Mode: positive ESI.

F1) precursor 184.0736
++++ [above 50% of base peak]:
125.0001 [C2H6O4P+ (C3H9N lost)],98.9848 [H4O4P+ (C5H11N lost)]
+++ [20-50%]:
91.0553,86.0965 [C5H12N+ (H3PO4 lost)]
++ [5-20%]:
184.0735 [C5H15NO4P+ precursor],136.0758,97.9691,123.0454,119.0489,104.1070 [C5H14NO+ choline],166.0630 [C5H13NO3P+ (H2O lost)],92.0573,95.0490
+ [below 5%]:
113.9640
Assignment: [M]+ of C5H15NO4P: Phosphocholine, C[N+](C)(C)CCOP(=O)([O-])O. Retention 16 s.
Candidates for C5H14NO4P [M]+, with the chance of each: Phosphocholine, C[N+](C)(C)CCOP(=O)([O-])O, p=91%; something else, p=9%

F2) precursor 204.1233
++++ [above 50% of base peak]:
85.0289 [C4H5O2+]
+++ [20-50%]:
100.0217,146.0266
++ [5-20%]:
98.0587,144.1035,129.0783,144.0669 [C6H10NO3+ (C3H8O lost)],140.0697
Assignment: The ion is C9H18NO4+. Retention 18 s.

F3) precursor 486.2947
++++ [above 50% of base peak]:
443.2549 [C21H41NaO6P+ (C2H5N lost)]
+++ [20-50%]:
176.9922 [C3H7NaO5P+]
++ [5-20%]:
444.2528,363.2861,486.2962 [C23H46NNaO6P+ precursor],425.2469
+ [below 5%]:
145.9945,195.0027 [C3H9NaO6P+],419.1735,445.2690
Assignment: Lipid LPE O-18:2 (C23H46NO6P, [M+Na]+); chains and positions are not fixed. Retention 403 s.

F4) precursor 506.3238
++++ [above 50% of base peak]:
184.0737 [C5H15NO4P+]
+++ [20-50%]:
104.1071 [C5H14NO+]
++ [5-20%]:
124.9996 [C2H6O4P+],365.3020,327.2906 [C20H39O3+]
+ [below 5%]:
492.3493,86.0970 [C5H12N+],105.1093,166.0640,185.0779,158.9635,98.9848,167.9842,447.2248
Assignment: The ion is C25H49NO7P+. Class: Glycerophospholipids. Retention 405 s.

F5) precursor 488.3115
++++ [above 50% of base peak]:
445.2680 [C21H43NaO6P+ (C2H5N lost)]
+++ [20-50%]:
176.9918 [C3H7NaO5P+],446.2751
++ [5-20%]:
195.0045,120.9654,365.3137,488.3064
+ [below 5%]:
447.2723,427.2528,428.2610,128.9556
Assignment: Lipid LPE O-18:1 (C23H48NO6P, [M+Na]+); chains and positions are not fixed. This ion alone may not settle the call. Retention 431 s.

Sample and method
Species: Mus musculus
MS platform: maXis
Preparation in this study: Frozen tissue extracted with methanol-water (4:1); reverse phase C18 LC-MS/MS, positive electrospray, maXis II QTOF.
Treatment: gavage of labeled Tyr-CA
Extract: methanol-water (4:1)
Sex: male
Latitude and longitude as deposited: 32.88 N, 117.23 W
Material: colon
Medium: normal chow
Method: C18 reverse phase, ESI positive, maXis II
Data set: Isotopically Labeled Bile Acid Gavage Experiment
